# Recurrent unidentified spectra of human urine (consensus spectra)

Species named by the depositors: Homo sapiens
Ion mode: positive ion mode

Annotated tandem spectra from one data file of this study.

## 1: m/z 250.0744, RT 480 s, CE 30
144.0476 = 100 <C6H10NOS+>
76.0213 = 86 <C2H6NS+>
119.0159 = 71 <C4H7O2S+>
118.0319 = 55 <C4H8NOS+>
208.0055 = 48
162.0582 = 46 <C6H12NO2S+ (loss of C3H4O3)>
69.0332 = 37 <C4H5O+>
191.0372 = 31 <C7H11O4S+ (loss of C2H5NO)>
175.0389 = 26
168.0477 = 23 <C8H10NOS+ (loss of CH6O4)>
207.0652 = 22
150.9839 = 21
118.0650 = 17 <C8H8N+>
84.0441 = 15 <C4H6NO+>
Annotation?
C9H16NO5S+; most likely C9H15NO5S as [M+H]+. No structure assigned. Class: Carboxylic acids and derivatives. Confidence 0.95.
Ranked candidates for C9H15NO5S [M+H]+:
- CC(=O)NC(CSCC(C)C(=O)O)C(=O)O 35%
- 3-[(2R)-2-acetamido-2-carboxyethyl]sulfanylbutanoic acid, CC(=O)NC(CSC(C)CC(=O)O)C(=O)O 26%
- not listed 39%

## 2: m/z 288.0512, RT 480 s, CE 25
148.0037 = 100
270.0406 = 24 <C9H13NNaO5S+ (loss of H2O)>
288.0512 = 20 <precursor>
237.9081 = 8
162.0524 = 5 <C7H9NNaO2+>
204.0106 = 5
219.8975 = 4
180.9943 = 3
173.0555 = 3
222.0211 = 3
166.0861 = 3
162.9839 = 3
208.8832 = 2
What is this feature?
C9H15NNaO6S+; most likely C9H15NO6S as [M+Na]+. No structure assigned. Confidence 0.91.

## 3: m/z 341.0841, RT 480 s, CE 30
165.0522 = 100 <C7H10NaO3+>
255.1013 = 36
237.0909 = 34
147.0916 = 10
189.0190 = 8
238.0740 = 7
273.1116 = 6
199.0214 = 6 <C6H8NaO6+>
196.0640 = 5
137.0594 = 4 <C8H9O2+>
341.0858 = 4 <precursor>
256.0608 = 4
160.0276 = 4
134.0123 = 4
What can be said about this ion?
C13H18NaO9+; most likely C13H18O9 as [M+Na]+. No structure assigned. Confidence 0.92.

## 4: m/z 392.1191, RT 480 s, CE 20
199.0603 = 100 <C9H11O5+>
351.0323 = 22
307.0426 = 22
369.0437 = 12
325.0534 = 12
155.0704 = 9 <C8H11O3+>
280.9532 = 8
240.0006 = 7
347.9956 = 7
181.0499 = 6 <C9H9O4+>
258.0111 = 6
216.1025 = 4
149.0235 = 3
What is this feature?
C15H22NO11+; most likely C15H18O11 as [M+NH4]+. No structure assigned. Confidence 0.99.
Ranked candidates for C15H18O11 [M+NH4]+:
- Syringic acid glucuronide, COc1cc(C(=O)O)cc(OC)c1OC1OC(C(=O)O)C(O)C(O)C1O 8%
- COc1cc(C(=O)OC2OC(C(=O)O)C(O)C(O)C2O)cc(OC)c1O (in silico) 3%
- not listed 89%

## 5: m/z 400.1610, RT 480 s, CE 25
400.1606 = 100 <precursor>
88.0396 = 83 <C3H6NO2+>
144.0659 = 70 <C6H10NO3+>
212.0557 = 48 <C9H10NO5+>
382.1502 = 41 <C18H24NO8+ (loss of H2O)>
230.0663 = 28 <C9H12NO6+>
224.0916 = 23 <C11H14NO4+>
224.1286 = 14 <C12H18NO3+>
178.0499 = 14 <C9H8NO3+>
295.0241 = 10
259.0968 = 10 <C15H15O4+>
238.0712 = 10 <C11H12NO5+>
277.0136 = 9
121.9265 = 6
Identity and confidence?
C18H26NO9+; most likely C18H25NO9 as [M+H]+. No structure assigned. Confidence 0.72.

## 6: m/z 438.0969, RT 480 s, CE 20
208.0430 = 100 <C10H10NO2S+>
402.0761 = 12 <C18H16N3O6S+ (loss of 2 H2O)>
277.0643 = 9 <C13H13N2O3S+>
262.1103 = 9
245.0847 = 7
179.0705 = 7 <C10H11O3+>
378.0765 = 5 <C16H16N3O6S+ (loss of C2H4O2)>
136.0396 = 5 <C7H6NO2+>
319.0753 = 5 <C15H15N2O4S+>
84.0445 = 5 <C4H6NO+>
318.0866 = 5
193.0610 = 4 <C9H9N2O3+>
420.0866 = 4
301.0649 = 4
Annotation?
Formula only (level 4): C18H19N3O8S, [M+H]+.

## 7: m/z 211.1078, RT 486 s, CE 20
211.1080 = 100 <precursor>
70.0654 = 8 <C4H8N+>
193.0973 = 7 <C10H13N2O2+ (loss of H2O)>
194.0273 = 5
134.0967 = 4 <C9H12N+ (loss of CH3NO3)>
147.0919 = 4 <C9H11N2+ (loss of CH2O2 + H2O)>
175.0868 = 4 <C10H11N2O+ (loss of 2 H2O)>
86.0602 = 4 <C4H8NO+>
85.0287 = 4 <C4H5O2+>
125.0712 = 3 <C6H9N2O+ (loss of C4H6O2)>
169.0314 = 3
114.0552 = 2 <C5H8NO2+ (loss of C5H7NO)>
168.9462 = 2
187.9438 = 1
Best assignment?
Composition C10H15N2O3+; not identified further. Confidence 0.92.
Ranked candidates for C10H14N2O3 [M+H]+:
- Pelopurin A, O=C1C2CCCN2C(=O)C2(O)CCCN12 19%
- Cyclic-Pro-hyp, O=C1C2CC(O)CN2C(=O)C2CCCN12 14%
- not listed 67%

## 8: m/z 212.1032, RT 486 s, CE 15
212.1029 = 100 <precursor>
194.0925 = 9 <C9H12N3O2+ (loss of H2O)>
188.9796 = 1
164.0820 = 1 <C8H10N3O+ (loss of CH4O2)>
195.1226 = 1
114.0662 = 1 <C4H8N3O+ (loss of C5H6O2)>
140.0167 = 1
166.0863 = 1
Best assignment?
Composition C9H14N3O3+; not identified further. Confidence 0.99.

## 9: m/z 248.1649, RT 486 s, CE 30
248.1649 = 100 <precursor>
233.1414 = 30 <C14H19NO2+•>
186.0918 = 1
215.1310 = 1
What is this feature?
Composition C15H22NO2+; not identified further. Confidence 0.96.
Ranked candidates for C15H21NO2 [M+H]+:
- 1-butyl-6,7-dimethoxy-3,4-dihydroisoquinoline, CCCCC1=NCCc2cc(OC)c(OC)cc21 10%
- Naxagolide, CCCN1CCOC2c3cc(O)ccc3CCC21 3%
- not listed 87%

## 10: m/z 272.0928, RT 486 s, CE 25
272.0925 = 100 <precursor>
186.0196 = 51 <C5H9NNaO3S+ (loss of C5H10O)>
152.0320 = 10 <C5H7NNaO3+>
140.0169 = 9 <C6H6NOS+>
209.0458 = 9
141.0203 = 8
230.0816 = 7 <C8H17NNaO3S+ (loss of C2H2O)>
91.0541 = 6 <C7H7+>
184.0765 = 5 <C7H15NNaOS+ (loss of C3H4O3)>
194.0962 = 5
130.0495 = 4 <C5H8NO3+>
183.0307 = 4
62.0600 = 4 <C2H8NO+>
178.2269 = 4
Annotation?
C10H19NNaO4S+; most likely C10H19NO4S as [M+Na]+. No structure assigned. Class: Carboxylic acids and derivatives. Confidence 0.96.
Ranked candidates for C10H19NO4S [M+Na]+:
- N-acetylfelinine*, CC(=O)NC(CSC(C)(C)CCO)C(=O)O 14%
- not listed 86%

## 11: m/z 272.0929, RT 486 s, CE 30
272.0923 = 100 <precursor>
186.0197 = 75 <C5H9NNaO3S+ (loss of C5H10O)>
141.0202 = 44
140.0167 = 39 <C6H6NOS+>
91.0541 = 19 <C7H7+>
85.0284 = 16 <C4H5O2+>
230.0815 = 16
194.0963 = 13
167.0351 = 11
183.0303 = 11
249.0344 = 10
130.0495 = 10 <C5H8NO3+>
192.9107 = 10
62.0600 = 9 <C2H8NO+>
What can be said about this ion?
C10H19NNaO4S+; most likely C10H19NO4S as [M+Na]+. No structure assigned. Class: Carboxylic acids and derivatives. Confidence 0.97.
Ranked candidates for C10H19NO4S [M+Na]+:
- N-acetylfelinine*, CC(=O)NC(CSC(C)(C)CCO)C(=O)O 14%
- not listed 86%

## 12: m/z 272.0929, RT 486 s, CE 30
186.0197 = 100 <C5H9NNaO3S+ (loss of C5H10O)>
272.0927 = 100 <precursor>
141.0201 = 29
140.0166 = 28 <C6H6NOS+>
152.0319 = 16 <C5H7NNaO3+>
230.0820 = 13 <C8H17NNaO3S+ (loss of C2H2O)>
184.0767 = 12 <C7H15NNaOS+ (loss of C3H4O3)>
249.0351 = 11
209.0463 = 10
167.0356 = 8
192.9108 = 7
183.0305 = 7
151.0391 = 6
62.0601 = 5 <C2H8NO+>
Identity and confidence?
C10H19NNaO4S+; most likely C10H19NO4S as [M+Na]+. No structure assigned. Class: Carboxylic acids and derivatives. Confidence 0.99.
Ranked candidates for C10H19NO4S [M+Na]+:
- N-acetylfelinine*, CC(=O)NC(CSC(C)(C)CCO)C(=O)O 14%
- not listed 86%

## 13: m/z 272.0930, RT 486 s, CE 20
272.0930 = 100 <precursor>
186.0198 = 23 <C5H9NNaO3S+ (loss of C5H10O)>
152.0320 = 5 <C5H7NNaO3+>
248.9008 = 3
230.0823 = 2 <C8H17NNaO3S+ (loss of C2H2O)>
183.0309 = 2
62.0602 = 1 <C2H8NO+>
184.0769 = 1 <C7H15NNaOS+ (loss of C3H4O3)>
220.9059 = 1
209.0463 = 1
140.0166 = 1
141.0201 = 1
230.8903 = 1
182.0273 = 1
Annotation?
C10H19NNaO4S+; most likely C10H19NO4S as [M+Na]+. No structure assigned. Class: Carboxylic acids and derivatives. Confidence 0.98.
Ranked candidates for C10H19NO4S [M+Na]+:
- N-acetylfelinine*, CC(=O)NC(CSC(C)(C)CCO)C(=O)O 37%
- not listed 63%

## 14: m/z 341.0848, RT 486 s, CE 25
165.0526 = 100 <C7H10NaO3+>
341.0847 = 12 <precursor>
255.1019 = 11
237.0913 = 9
147.0918 = 9
199.0218 = 7 <C6H8NaO6+>
165.1024 = 4
256.0622 = 3
Annotation?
C13H18NaO9+; most likely C13H18O9 as [M+Na]+. No structure assigned. Confidence 0.94.

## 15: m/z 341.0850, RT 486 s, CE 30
165.0532 = 100 <C7H10NaO3+>
147.0921 = 13
255.1023 = 11
237.0915 = 8
165.1027 = 7
91.0577 = 5
199.0217 = 5 <C6H8NaO6+>
114.0662 = 4
85.0286 = 3
137.0598 = 3
141.0184 = 2
165.0894 = 2
73.0470 = 2
81.0699 = 2
Best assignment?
C13H18NaO9+; most likely C13H18O9 as [M+Na]+. No structure assigned. Confidence 0.91.

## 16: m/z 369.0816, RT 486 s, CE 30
193.0494 = 100 <C10H9O4+>
208.0054 = 8
118.0649 = 7
194.0527 = 7
325.0634 = 3
268.0419 = 2
What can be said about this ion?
C16H17O10+; most likely C16H16O10 as [M+H]+. No structure assigned. Confidence 0.94.

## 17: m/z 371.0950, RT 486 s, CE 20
195.0631 = 100 <C8H12NaO4+>
371.0938 = 21 <precursor>
89.0600 = 4
133.0862 = 3
Identity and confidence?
Composition C14H20NaO10+; not identified further. Confidence 0.99.

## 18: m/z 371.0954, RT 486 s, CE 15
195.0630 = 100 <C8H12NaO4+>
371.0947 = 55 <precursor>
133.0861 = 3
What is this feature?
Composition C14H20NaO10+; not identified further. Confidence 0.99.

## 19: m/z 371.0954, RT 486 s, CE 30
195.0631 = 100 <C8H12NaO4+>
89.0599 = 3
Which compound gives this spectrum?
Composition C14H20NaO10+; not identified further. Confidence 0.99.

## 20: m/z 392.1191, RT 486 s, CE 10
199.0602 = 100 <C9H11O5+>
392.1191 = 10 <precursor>
181.0496 = 6 <C9H9O4+>
194.0660 = 4
235.8105 = 2
338.1713 = 2
216.0863 = 2
344.1688 = 2
Which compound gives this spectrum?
Composition C15H22NO11+; not identified further. Confidence 0.92.

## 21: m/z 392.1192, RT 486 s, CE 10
199.0604 = 100 <C9H11O5+>
351.0325 = 22
369.0432 = 12
181.0499 = 5 <C9H9O4+>
216.0870 = 4
194.0661 = 4
392.1231 = 4 <precursor>
What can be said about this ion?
C15H22NO11+; most likely C15H18O11 as [M+NH4]+. No structure assigned. Confidence 0.96.
Ranked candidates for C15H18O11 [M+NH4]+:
- Syringic acid glucuronide, COc1cc(C(=O)O)cc(OC)c1OC1OC(C(=O)O)C(O)C(O)C1O 8%
- COc1cc(C(=O)OC2OC(C(=O)O)C(O)C(O)C2O)cc(OC)c1O (in silico) 3%
- not listed 89%

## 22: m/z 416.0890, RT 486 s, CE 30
416.0886 = 100 <precursor>
259.0754 = 12 <C10H15N2O4S+>
206.0247 = 10
233.0534 = 10 <C9H10N2NaO4+>
130.0500 = 10 <C5H8NO3+>
359.0672 = 5 <C15H16N2NaO5S+ (loss of C2H3NO)>
277.0856 = 3
341.0568 = 2 <C15H14N2NaO4S+ (loss of C2H5NO2)>
91.0541 = 2 <C7H7+>
240.1222 = 2
136.0753 = 2 <C8H10NO+>
84.0444 = 1 <C4H6NO+>
260.0785 = 1
129.0657 = 1 <C5H9N2O2+>
Best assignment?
Composition C17H19N3NaO6S+; not identified further. Class: Carboxylic acids and derivatives. This ion alone may not settle the call. Confidence 0.92.

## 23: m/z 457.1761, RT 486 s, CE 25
205.0646 = 100
292.0968 = 77
171.0767 = 49 <C7H11N2O3+>
257.0597 = 25 <C10H13N2O4S+>
160.0432 = 15 <C6H10NO2S+>
120.0809 = 12 <C8H10N+>
188.0378 = 12 <C7H10NO3S+>
178.2263 = 11
281.0991 = 10
166.0862 = 10 <C9H12NO2+>
370.1435 = 10 <C16H24N3O5S+ (loss of C3H5NO2)>
229.0643 = 10
274.0861 = 10
368.1283 = 8 <C16H22N3O5S+ (loss of C3H7NO2)>
Annotation?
C19H29N4O7S+; most likely C19H28N4O7S as [M+H]+. No structure assigned. Confidence 0.97.

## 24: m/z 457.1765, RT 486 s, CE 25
292.0966 = 100
205.0647 = 81
457.1760 = 51 <precursor>
171.0768 = 34 <C7H11N2O3+>
188.0380 = 29 <C7H10NO3S+>
160.0431 = 24 <C6H10NO2S+>
120.0810 = 18 <C8H10N+>
257.0592 = 16 <C10H13N2O4S+>
281.0987 = 12 <C16H15N3S+•>
234.1129 = 11 <C13H16NO3+>
370.1438 = 9 <C16H24N3O5S+ (loss of C3H5NO2)>
229.0645 = 9
166.0863 = 8 <C9H12NO2+>
368.1277 = 8 <C16H22N3O5S+ (loss of C3H7NO2)>
Best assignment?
C19H29N4O7S+; most likely C19H28N4O7S as [M+H]+. No structure assigned. Confidence 0.96.

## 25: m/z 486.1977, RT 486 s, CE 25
310.1652 = 100 <C16H24NO5+>
486.1975 = 25 <precursor>
251.0916 = 7 <C13H15O5+>
85.0285 = 4 <C4H5O2+>
149.0599 = 3
Which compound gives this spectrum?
Composition C22H32NO11+; not identified further. Confidence 0.99.

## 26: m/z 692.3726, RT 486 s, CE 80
70.0652 = 100 <C4H8N+>
60.0445 = 8 <C2H6NO+>
98.0601 = 7 <C5H8NO+>
112.0867 = 7 <C5H10N3+>
115.0862 = 5 <C5H11N2O+>
213.1231 = 4
192.1128 = 4
116.0704 = 3
95.0602 = 3
84.0444 = 2
What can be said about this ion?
Composition C31H50N9O9+; not identified further. Confidence 0.94.

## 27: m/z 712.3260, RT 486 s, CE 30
70.0652 = 100 <C4H8N+>
286.1397 = 82 <C12H20N3O5+>
116.0707 = 58 <C5H10NO2+>
383.1927 = 42
101.0711 = 30 <C4H9N2O+>
190.0822 = 22 <C6H12N3O4+>
173.0560 = 20 <C6H9N2O4+>
301.1145 = 20 <C11H17N4O6+>
173.0917 = 19 <C7H13N2O3+>
171.0768 = 18 <C7H11N2O3+>
84.0806 = 16 <C5H10N+>
129.1021 = 12 <C6H13N2O+>
84.0443 = 11 <C4H6NO+>
354.2139 = 11
Annotation?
C29H46N9O12+; most likely C29H45N9O12 as [M+H]+. No structure assigned. Confidence 0.90.

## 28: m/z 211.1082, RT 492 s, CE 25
211.1082 = 100 <precursor>
147.0921 = 23 <C9H11N2+ (loss of CH2O2 + H2O)>
70.0654 = 22 <C4H8N+>
193.0976 = 13 <C10H13N2O2+ (loss of H2O)>
86.0604 = 11 <C4H8NO+>
175.0870 = 10 <C10H11N2O+ (loss of 2 H2O)>
114.0554 = 8 <C5H8NO2+ (loss of C5H7NO)>
125.0714 = 7 <C6H9N2O+ (loss of C4H6O2)>
85.0288 = 7 <C4H5O2+>
134.0970 = 6 <C9H12N+ (loss of CH3NO3)>
98.0604 = 4 <C5H8NO+>
194.0272 = 4
169.0317 = 3
150.9359 = 3
Best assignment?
Composition C10H15N2O3+; not identified further. Confidence 0.96.
Ranked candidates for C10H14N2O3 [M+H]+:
- Cyclic-Pro-hyp, O=C1C2CC(O)CN2C(=O)C2CCCN12 26%
- not listed 74%

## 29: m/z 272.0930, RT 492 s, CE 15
272.0929 = 100 <precursor>
186.0198 = 5 <C5H9NNaO3S+ (loss of C5H10O)>
152.0320 = 2 <C5H7NNaO3+>
248.9007 = 1
230.0822 = 1 <C8H17NNaO3S+ (loss of C2H2O)>
183.0309 = 1
62.0601 = 1 <C2H8NO+>
Best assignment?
C10H19NNaO4S+; most likely C10H19NO4S as [M+Na]+. No structure assigned. Class: Carboxylic acids and derivatives. Confidence 0.99.
Ranked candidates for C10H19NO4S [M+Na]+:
- N-acetylfelinine*, CC(=O)NC(CSC(C)(C)CCO)C(=O)O 37%
- not listed 63%

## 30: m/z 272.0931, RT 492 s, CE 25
272.0930 = 100 <precursor>
186.0198 = 42 <C5H9NNaO3S+ (loss of C5H10O)>
152.0321 = 8 <C5H7NNaO3+>
230.0825 = 4 <C8H17NNaO3S+ (loss of C2H2O)>
140.0167 = 4 <C6H6NOS+>
184.0768 = 4 <C7H15NNaOS+ (loss of C3H4O3)>
141.0203 = 3
183.0308 = 3
192.9110 = 2
62.0602 = 2 <C2H8NO+>
209.0462 = 2
194.0966 = 2
249.0351 = 1
220.9058 = 1
Annotation?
C10H19NNaO4S+; most likely C10H19NO4S as [M+Na]+. No structure assigned. Class: Carboxylic acids and derivatives. Confidence 0.97.
Ranked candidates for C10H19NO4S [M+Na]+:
- N-acetylfelinine*, CC(=O)NC(CSC(C)(C)CCO)C(=O)O 14%
- not listed 86%

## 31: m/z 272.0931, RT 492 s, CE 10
272.0931 = 100 <precursor>
186.0199 = 2 <C5H9NNaO3S+ (loss of C5H10O)>
152.0320 = 1 <C5H7NNaO3+>
248.9007 = 1
183.0308 = 1
Identity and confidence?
C10H19NNaO4S+; most likely C10H19NO4S as [M+Na]+. No structure assigned. Class: Carboxylic acids and derivatives. Confidence 0.98.
Ranked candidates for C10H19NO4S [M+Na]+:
- N-acetylfelinine*, CC(=O)NC(CSC(C)(C)CCO)C(=O)O 37%
- not listed 63%

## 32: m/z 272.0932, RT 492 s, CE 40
140.0169 = 100 <C6H6NOS+>
141.0204 = 81
249.0351 = 52
114.0666 = 49
186.0205 = 38 <C5H9NNaO3S+ (loss of C5H10O)>
86.0968 = 37 <C5H12N+>
167.0358 = 25
151.0393 = 23
84.9599 = 17
226.1553 = 16
91.0543 = 13 <C7H7+>
255.0899 = 12
166.0324 = 12 <C8H8NOS+>
184.0770 = 12 <C7H15NNaOS+ (loss of C3H4O3)>
What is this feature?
C10H19NNaO4S+; most likely C10H19NO4S as [M+Na]+. No structure assigned. Class: Carboxylic acids and derivatives. Confidence 0.93.
Ranked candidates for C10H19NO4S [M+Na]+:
- N-acetylfelinine*, CC(=O)NC(CSC(C)(C)CCO)C(=O)O 13%
- not listed 87%

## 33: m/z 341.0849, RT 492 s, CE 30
165.0529 = 100 <C7H10NaO3+>
237.0916 = 30
255.1020 = 29
91.0578 = 11
147.0917 = 8
73.0468 = 7
189.0197 = 7
196.0647 = 5
199.0213 = 5 <C6H8NaO6+>
165.1022 = 4
137.0598 = 4
214.0755 = 4
134.0123 = 3
256.8959 = 3
Which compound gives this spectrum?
C13H18NaO9+; most likely C13H18O9 as [M+Na]+. No structure assigned. Confidence 0.90.
